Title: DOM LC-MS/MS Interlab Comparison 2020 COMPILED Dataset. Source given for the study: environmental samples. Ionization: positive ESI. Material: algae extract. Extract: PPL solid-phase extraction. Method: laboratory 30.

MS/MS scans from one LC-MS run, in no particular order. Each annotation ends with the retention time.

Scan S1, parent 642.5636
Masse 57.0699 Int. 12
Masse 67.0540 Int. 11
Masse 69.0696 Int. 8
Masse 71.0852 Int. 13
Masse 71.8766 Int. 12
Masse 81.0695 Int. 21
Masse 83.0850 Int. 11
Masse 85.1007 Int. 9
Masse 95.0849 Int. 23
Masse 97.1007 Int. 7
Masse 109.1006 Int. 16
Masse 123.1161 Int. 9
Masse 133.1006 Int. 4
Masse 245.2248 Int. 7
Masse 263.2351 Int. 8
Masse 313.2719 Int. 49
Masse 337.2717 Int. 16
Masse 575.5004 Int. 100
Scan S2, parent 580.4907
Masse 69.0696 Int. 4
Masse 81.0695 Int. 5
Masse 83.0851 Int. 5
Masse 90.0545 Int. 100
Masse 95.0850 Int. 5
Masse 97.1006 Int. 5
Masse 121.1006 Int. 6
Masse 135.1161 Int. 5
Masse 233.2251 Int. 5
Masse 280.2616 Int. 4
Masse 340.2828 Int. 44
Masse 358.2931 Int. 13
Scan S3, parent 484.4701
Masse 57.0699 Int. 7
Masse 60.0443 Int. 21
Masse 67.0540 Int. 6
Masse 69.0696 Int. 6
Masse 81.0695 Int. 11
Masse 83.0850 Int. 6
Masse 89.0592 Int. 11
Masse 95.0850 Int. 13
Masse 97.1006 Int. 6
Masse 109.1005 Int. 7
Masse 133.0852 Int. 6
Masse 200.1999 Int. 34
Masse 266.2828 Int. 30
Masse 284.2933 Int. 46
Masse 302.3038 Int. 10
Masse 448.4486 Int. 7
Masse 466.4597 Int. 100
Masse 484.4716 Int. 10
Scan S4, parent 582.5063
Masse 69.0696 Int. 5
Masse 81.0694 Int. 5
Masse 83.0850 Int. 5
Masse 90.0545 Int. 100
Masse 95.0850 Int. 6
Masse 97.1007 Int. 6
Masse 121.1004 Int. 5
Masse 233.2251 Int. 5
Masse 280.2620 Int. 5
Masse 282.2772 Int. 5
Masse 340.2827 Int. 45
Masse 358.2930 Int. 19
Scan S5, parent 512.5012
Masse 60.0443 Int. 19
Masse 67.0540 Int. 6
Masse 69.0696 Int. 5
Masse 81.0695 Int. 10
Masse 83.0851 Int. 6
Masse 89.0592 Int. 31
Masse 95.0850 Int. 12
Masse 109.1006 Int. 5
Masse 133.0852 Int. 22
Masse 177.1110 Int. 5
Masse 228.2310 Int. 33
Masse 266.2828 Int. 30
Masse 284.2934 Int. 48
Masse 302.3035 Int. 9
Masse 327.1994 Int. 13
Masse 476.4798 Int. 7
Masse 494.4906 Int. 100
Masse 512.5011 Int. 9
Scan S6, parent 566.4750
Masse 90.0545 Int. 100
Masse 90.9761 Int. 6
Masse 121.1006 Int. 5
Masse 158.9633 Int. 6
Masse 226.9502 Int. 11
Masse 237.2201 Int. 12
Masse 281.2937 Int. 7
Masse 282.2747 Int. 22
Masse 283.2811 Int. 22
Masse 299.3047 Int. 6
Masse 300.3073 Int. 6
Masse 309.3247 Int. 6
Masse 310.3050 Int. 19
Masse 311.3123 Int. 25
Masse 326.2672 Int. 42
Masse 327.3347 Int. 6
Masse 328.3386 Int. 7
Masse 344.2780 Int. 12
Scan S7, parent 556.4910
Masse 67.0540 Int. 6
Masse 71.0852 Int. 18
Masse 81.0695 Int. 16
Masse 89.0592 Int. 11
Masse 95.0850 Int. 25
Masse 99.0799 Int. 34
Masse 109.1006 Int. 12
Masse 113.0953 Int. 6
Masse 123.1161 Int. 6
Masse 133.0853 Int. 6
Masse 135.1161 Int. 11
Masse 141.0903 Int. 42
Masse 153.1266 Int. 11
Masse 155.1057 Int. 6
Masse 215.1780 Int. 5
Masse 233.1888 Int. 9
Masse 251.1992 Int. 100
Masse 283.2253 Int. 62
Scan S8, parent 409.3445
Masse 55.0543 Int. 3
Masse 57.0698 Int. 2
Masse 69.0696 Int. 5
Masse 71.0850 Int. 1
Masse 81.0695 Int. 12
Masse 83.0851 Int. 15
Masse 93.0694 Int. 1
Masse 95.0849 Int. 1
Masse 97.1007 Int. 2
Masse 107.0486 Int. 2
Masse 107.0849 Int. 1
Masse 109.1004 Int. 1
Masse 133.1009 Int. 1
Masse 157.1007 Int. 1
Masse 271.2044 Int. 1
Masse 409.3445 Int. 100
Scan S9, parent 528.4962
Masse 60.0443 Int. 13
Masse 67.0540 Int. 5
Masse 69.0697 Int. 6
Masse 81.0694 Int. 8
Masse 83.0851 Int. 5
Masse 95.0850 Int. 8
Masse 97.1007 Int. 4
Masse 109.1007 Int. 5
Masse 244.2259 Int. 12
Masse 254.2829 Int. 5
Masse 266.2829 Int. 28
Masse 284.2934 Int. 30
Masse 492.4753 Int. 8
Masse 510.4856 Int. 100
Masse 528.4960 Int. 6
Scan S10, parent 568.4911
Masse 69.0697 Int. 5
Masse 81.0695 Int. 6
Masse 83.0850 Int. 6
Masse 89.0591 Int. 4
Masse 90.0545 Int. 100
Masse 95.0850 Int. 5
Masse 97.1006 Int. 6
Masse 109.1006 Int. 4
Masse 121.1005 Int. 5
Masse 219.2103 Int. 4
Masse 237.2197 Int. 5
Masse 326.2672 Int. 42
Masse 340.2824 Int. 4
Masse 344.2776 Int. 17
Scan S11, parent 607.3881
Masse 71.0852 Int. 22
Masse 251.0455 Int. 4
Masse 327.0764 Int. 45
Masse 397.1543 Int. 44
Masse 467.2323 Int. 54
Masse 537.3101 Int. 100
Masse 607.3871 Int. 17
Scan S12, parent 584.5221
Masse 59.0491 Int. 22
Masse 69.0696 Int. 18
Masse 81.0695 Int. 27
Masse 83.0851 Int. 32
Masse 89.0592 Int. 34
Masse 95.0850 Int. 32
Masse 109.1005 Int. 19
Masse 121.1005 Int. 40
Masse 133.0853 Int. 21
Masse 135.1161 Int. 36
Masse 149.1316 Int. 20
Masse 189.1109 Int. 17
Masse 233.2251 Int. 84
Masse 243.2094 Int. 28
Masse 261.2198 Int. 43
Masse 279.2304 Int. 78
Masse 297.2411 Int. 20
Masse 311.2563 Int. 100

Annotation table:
S1 (642.5636): C38H76NO6+; most likely C38H72O6 as [M+NH4]+. No structure assigned. (p = 0.99). It comes off at 865 s.
Assigned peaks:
57.0699 C4H9+
67.0540 C5H7+
69.0696 C5H9+
71.0852 C5H11+
81.0695 C6H9+
83.0850 C6H11+
85.1007 C6H13+
95.0849 C7H11+
97.1007 C7H13+
109.1006 C8H13+
123.1161 C9H15+
133.1006 C10H13+
245.2248 C18H29+
263.2351 C18H31O+
313.2719 C19H37O3+
337.2717 C21H37O3+
575.5004 C37H67O4+
S2 (580.4907): Ion formula C35H66NO5+; adduct and structure open. Likely class: Carboxylic acids and derivatives. (p = 1.00). It comes off at 826 s.
Assigned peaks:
69.0696 C5H9+
81.0695 C6H9+
83.0851 C6H11+
90.0545 C3H8NO2+
95.0850 C7H11+
97.1006 C7H13+
121.1006 C9H13+
135.1161 C10H15+
233.2251 C17H29+
280.2616 C18H34NO+
340.2828 C20H38NO3+
358.2931 C20H40NO4+
S3 (484.4701): C30H62NO3+; most likely C30H61NO3 as [M+H]+. No structure assigned. Likely class: Sphingolipids. (p = 0.99). It comes off at 785 s.
Assigned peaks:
57.0699 C4H9+
60.0443 C2H6NO+
67.0540 C5H7+
69.0696 C5H9+
81.0695 C6H9+
83.0850 C6H11+
95.0850 C7H11+
97.1006 C7H13+
109.1005 C8H13+
200.1999 C12H26NO+
266.2828 C18H36N+
284.2933 C18H38NO+
302.3038 C18H40NO2+
448.4486 C30H58NO+
466.4597 C30H60NO2+
484.4716 C30H62NO3+ precursor
S4 (582.5063): Ion formula C35H68NO5+; adduct and structure open. Likely class: Carboxylic acids and derivatives. It comes off at 855 s.
Assigned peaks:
69.0696 C5H9+
81.0694 C6H9+
83.0850 C6H11+
90.0545 C3H8NO2+
95.0850 C7H11+
97.1007 C7H13+
121.1004 C9H13+
233.2251 C17H29+
280.2620 C18H34NO+
282.2772 C18H36NO+
340.2827 C20H38NO3+
358.2930 C20H40NO4+
S5 (512.5012): C32H66NO3+; most likely C32H65NO3 as [M+H]+. No structure assigned. Likely class: Sphingolipids. (p = 1.00). It comes off at 838 s.
Assigned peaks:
60.0443 C2H6NO+
67.0540 C5H7+
69.0696 C5H9+
81.0695 C6H9+
83.0851 C6H11+
95.0850 C7H11+
109.1006 C8H13+
228.2310 C14H30NO+
266.2828 C18H36N+
284.2934 C18H38NO+
302.3035 C18H40NO2+
476.4798 C32H62NO+
494.4906 C32H64NO2+
512.5011 C32H66NO3+ precursor
S6 (566.4750): C34H64NO5+; most likely C34H63NO5 as [M+H]+. No structure assigned. Likely class: Carboxylic acids and derivatives. (p = 0.94). It comes off at 813 s.
Assigned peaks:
90.0545 C3H8NO2+
121.1006 C9H13+
237.2201 C16H29O+
326.2672 C19H36NO3+
344.2780 C19H38NO4+
Candidates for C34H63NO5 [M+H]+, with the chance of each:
COC(=O)CNC(=O)CC(CCCCCCCCCCC(C)C)OC(=O)CCC=CCCCCCCCC(C)C (in silico) (0.21)
other (0.79)
S7 (556.4910): C33H66NO5+; most likely C33H62O5 as [M+NH4]+. No structure assigned. (p = 0.98). It comes off at 800 s.
Assigned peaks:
67.0540 C5H7+
71.0852 C5H11+
81.0695 C6H9+
95.0850 C7H11+
99.0799 C6H11O+
109.1006 C8H13+
113.0953 C7H13O+
123.1161 C9H15+
135.1161 C10H15+
141.0903 C8H13O2+
153.1266 C10H17O+
155.1057 C9H15O2+
215.1780 C16H23+
233.1888 C16H25O+
251.1992 C16H27O2+
283.2253 C17H31O3+
S8 (409.3445): Ion formula C29H45O+; adduct and structure open. Likely class: Steroids and steroid derivatives. (p = 0.99). It comes off at 798 s.
Assigned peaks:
55.0543 C4H7+
57.0698 C4H9+
69.0696 C5H9+
71.0850 C5H11+
81.0695 C6H9+
83.0851 C6H11+
93.0694 C7H9+
95.0849 C7H11+
97.1007 C7H13+
107.0486 C7H7O+
107.0849 C8H11+
109.1004 C8H13+
133.1009 C10H13+
157.1007 C12H13+
271.2044 C19H27O+
409.3445 C29H45O+ precursor
S9 (528.4962): C32H66NO4+; most likely C32H65NO4 as [M+H]+. No structure assigned. Likely class: Sphingolipids. It comes off at 822 s.
Assigned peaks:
60.0443 C2H6NO+
67.0540 C5H7+
69.0697 C5H9+
81.0694 C6H9+
83.0851 C6H11+
95.0850 C7H11+
97.1007 C7H13+
109.1007 C8H13+
244.2259 C14H30NO2+
254.2829 C17H36N+
266.2829 C18H36N+
284.2934 C18H38NO+
492.4753 C32H62NO2+
510.4856 C32H64NO3+
528.4960 C32H66NO4+ precursor
S10 (568.4911): Ion formula C34H66NO5+; adduct and structure open. Likely class: Carboxylic acids and derivatives. (p = 1.00). It comes off at 834 s.
Assigned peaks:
69.0697 C5H9+
81.0695 C6H9+
83.0850 C6H11+
90.0545 C3H8NO2+
95.0850 C7H11+
97.1006 C7H13+
109.1006 C8H13+
121.1005 C9H13+
219.2103 C16H27+
237.2197 C16H29O+
326.2672 C19H36NO3+
340.2824 C20H38NO3+
344.2776 C19H38NO4+
S11 (607.3881): C38H56O4P+; most likely C38H55O4P as [M+H]+. No structure assigned. Likely class: Organic phosphoric acids and derivatives. It comes off at 798 s.
Assigned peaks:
71.0852 C5H11+
251.0455 C12H12O4P+
327.0764 C18H16O4P+
397.1543 C23H26O4P+
467.2323 C28H36O4P+
537.3101 C33H46O4P+
607.3871 C38H56O4P+ precursor
Candidates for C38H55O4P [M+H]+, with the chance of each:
CCC(C)(C)c1ccc(OP(=O)(Oc2ccccc2)Oc2ccc(C(C)(C)CC)cc2C(C)(C)CC)c(C(C)(C)CC)c1 (in silico) (0.11)
CCC(C)(C)c1ccc(OP(=O)(Oc2ccc(C(C)(C)CC)cc2)Oc2ccc(C(C)(C)CC)cc2C(C)(C)CC)cc1 (in silico) (0.05)
other (0.84)
S12 (584.5221): C35H70NO5+; most likely C35H66O5 as [M+NH4]+. No structure assigned. It comes off at 848 s.
Assigned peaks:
59.0491 C3H7O+
69.0696 C5H9+
81.0695 C6H9+
83.0851 C6H11+
95.0850 C7H11+
109.1005 C8H13+
121.1005 C9H13+
135.1161 C10H15+
149.1316 C11H17+
189.1109 C9H17O4+
233.2251 C17H29+
243.2094 C18H27+
261.2198 C18H29O+
279.2304 C18H31O2+
297.2411 C18H33O3+
311.2563 C19H35O3+
